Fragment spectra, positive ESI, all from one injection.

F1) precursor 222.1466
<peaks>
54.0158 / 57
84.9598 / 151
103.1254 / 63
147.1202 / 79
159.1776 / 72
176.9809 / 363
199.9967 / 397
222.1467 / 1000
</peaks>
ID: No annotation. Elutes at 228 s.

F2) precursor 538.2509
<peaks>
70.0654 / 90 = C4H8N+
72.0812 / 398 = C4H10N+
84.0810 / 55 = C5H10N+
86.0965 / 326 = C5H12N+
120.0809 / 1000 = C8H10N+
150.8371 / 64
159.0916 / 70 = C10H11N2+
201.1234 / 190 = C9H17N2O3+
205.0977 / 178 = C11H13N2O2+
320.1238 / 597 = C15H18N3O5+
321.1257 / 73
444.4633 / 63
522.8527 / 56
</peaks>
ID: Ion C24H36N5O9+, likely [M+H]+ of C24H35N5O9; structure open. Elutes at 151 s.

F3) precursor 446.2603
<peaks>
77.0841 / 28
84.0809 / 371 = C5H10N+
86.0968 / 57 = C5H12N+
129.1022 / 1000 = C6H13N2O+
134.8876 / 34
201.1233 / 354 = C9H17N2O3+
213.7712 / 34
218.1502 / 326 = C9H20N3O3+
305.6877 / 37
331.2328 / 52
446.2595 / 86 = C19H36N5O7+ (precursor)
</peaks>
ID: Ion C19H36N5O7+, likely [M+H]+ of C19H35N5O7; structure open. Elutes at 30 s.

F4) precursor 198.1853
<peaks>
55.0548 / 264 = C4H7+
57.0704 / 283 = C4H9+
67.0546 / 73 = C5H7+
69.0703 / 347 = C5H9+
71.0859 / 87 = C5H11+
74.0966 / 387 = C4H12N+
81.0699 / 355 = C6H9+
83.0857 / 861 = C6H11+
86.0604 / 118 = C4H8NO+
91.0543 / 629 = C7H7+
93.0701 / 104 = C7H9+
95.0857 / 258 = C7H11+
97.0647 / 268 = C6H9O+
97.1013 / 644 = C7H13+
100.0761 / 366 = C5H10NO+ loss of C7H14
107.0856 / 346 = C8H11+ loss of C4H13NO
109.1012 / 110 = C8H13+ loss of C4H11NO
111.0804 / 242 = C7H11O+ loss of C5H13N
114.0913 / 218 = C6H12NO+ loss of C6H12
115.9641 / 87
121.1013 / 323 = C9H13+ loss of C3H11NO
123.1168 / 94 = C9H15+ loss of C3H9NO
125.0962 / 117 = C8H13O+ loss of C4H11N
128.1072 / 108 = C7H14NO+ loss of C5H10
163.1483 / 903 = C12H19+ loss of H2O + NH3
174.9854 / 276
181.1586 / 538 = C12H21O+ loss of NH3
198.1850 / 1000 = C12H24NO+ (precursor)
</peaks>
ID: Ion formula C12H24NO+; adduct and structure open. Elutes at 241 s.
Ranked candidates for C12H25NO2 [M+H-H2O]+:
7% 3-hydroxydodecanamide, CCCCCCCCCC(O)CC(N)=O
3% CCCCCCC(O)CCCCC(N)=O (in silico)
90% other

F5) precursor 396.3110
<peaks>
55.0547 / 33
57.0341 / 12
60.0812 / 150 = C3H10N+
69.0703 / 47 = C5H9+
81.0702 / 45 = C6H9+
83.0856 / 30
85.0286 / 1000 = C4H5O2+
86.0319 / 11
95.0856 / 29
97.1010 / 14
109.1008 / 10
133.1012 / 12
135.1174 / 10
144.1017 / 34
217.1948 / 24
235.2060 / 14
396.3110 / 548 = C23H42NO4+ (precursor)
</peaks>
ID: Ion formula C23H42NO4+; adduct and structure open. Class: Fatty Acyls. Elutes at 352 s.

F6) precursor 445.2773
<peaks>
71.9964 / 34
84.0810 / 528 = C5H10N+
86.0965 / 469 = C5H12N+
129.1024 / 1000 = C6H13N2O+
141.1028 / 151 = C7H13N2O+
155.1179 / 201 = C8H15N2O+
183.1129 / 159 = C9H15N2O2+
200.1395 / 665 = C9H18N3O2+
201.1236 / 73 = C9H17N2O3+
218.1502 / 695 = C9H20N3O3+
228.1345 / 75 = C10H18N3O3+
428.2495 / 51 = C19H34N5O6+ loss of NH3
445.2775 / 306 = C19H37N6O6+ (precursor)
</peaks>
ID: Ion C19H37N6O6+, likely [M+H]+ of C19H36N6O6; structure open. Elutes at 25 s.

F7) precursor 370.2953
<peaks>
50.9767 / 22
60.0813 / 134 = C3H10N+
85.0286 / 1000 = C4H5O2+
135.8710 / 28
165.1033 / 30
370.2954 / 446 = C21H40NO4+ (precursor)
</peaks>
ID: Ion formula C21H40NO4+; adduct and structure open. Elutes at 337 s.

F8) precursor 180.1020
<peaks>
120.0808 / 1000 = C8H10N+ loss of C2H4O2
140.0682 / 63
156.9756 / 60
174.9850 / 512
</peaks>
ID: Ion C10H14NO2+, likely [M+H]+ of C10H13NO2; structure open. Elutes at 81 s.
Ranked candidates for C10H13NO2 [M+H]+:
27% Methyl l-phenylalaninate, COC(=O)C(N)Cc1ccccc1
73% other

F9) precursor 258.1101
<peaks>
60.0812 / 32 = C3H10N+
86.0965 / 70 = C5H12N+
104.1070 / 1000 = C5H14NO+
105.1103 / 30
124.9999 / 110 = C2H6O4P+
140.0681 / 31
184.0734 / 80 = C5H15NO4P+ loss of C3H6O2
258.1100 / 129 = C8H21NO6P+ (precursor)
</peaks>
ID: [M+H]+, C8H20NO6P, C[N+](C)(C)CCOP(=O)([O-])OCC(O)CO, Glycero-3-phosphocholine [level 2]. Elutes at 15 s.

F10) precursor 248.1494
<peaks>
60.0813 / 60 = C3H10N+
70.0657 / 26
84.9597 / 111
85.0285 / 1000 = C4H5O2+
86.0966 / 44 = C5H12N+
87.0442 / 49 = C4H7O2+
90.8887 / 23
103.0390 / 173 = C4H7O3+
144.1021 / 33
145.0506 / 35
150.0551 / 125 = C8H8NO2+ loss of C3H14O3
154.9411 / 37
174.9001 / 37
184.9287 / 23
189.0755 / 131 = C8H13O5+ loss of C3H9N
192.9108 / 54
246.0913 / 28
248.1493 / 681 = C11H22NO5+ (precursor)
</peaks>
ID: Level 3: CAR 4:0;O | C11H21NO5 | [M+H]+. Elutes at 23 s.

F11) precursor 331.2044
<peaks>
71.9390 / 53
91.9147 / 96
97.0108 / 120 = C5H5S+
181.8571 / 62
210.1857 / 1000 = C13H24NO+
251.1463 / 84 = C15H23OS+ loss of CH8N2O2
266.1519 / 64
268.1731 / 450 = C15H26NOS+ loss of CH5NO2
269.1042 / 65
286.1839 / 76 = C15H28NO2S+ loss of CH3NO
314.1798 / 130 = C16H28NO3S+ loss of NH3
331.2051 / 523 = C16H31N2O3S+ (precursor)
</peaks>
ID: Ion formula C16H31N2O3S+; adduct and structure open. Elutes at 223 s.

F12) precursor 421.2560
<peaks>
76.9206 / 18
198.8577 / 19
391.4234 / 20
403.2448 / 204 = C22H36NaO5+ loss of H2O
421.2568 / 1000 = C22H38NaO6+ (precursor)
</peaks>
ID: Ion formula C22H38NaO6+; adduct and structure open. Elutes at 259 s.

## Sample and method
Source: Mus musculus
Instrument: Q Exactive
Preparation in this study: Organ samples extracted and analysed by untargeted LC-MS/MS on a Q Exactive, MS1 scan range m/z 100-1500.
Sample: sex: female; material: lung
Data set: ABX 3D Mouse Plates 22-28
Repository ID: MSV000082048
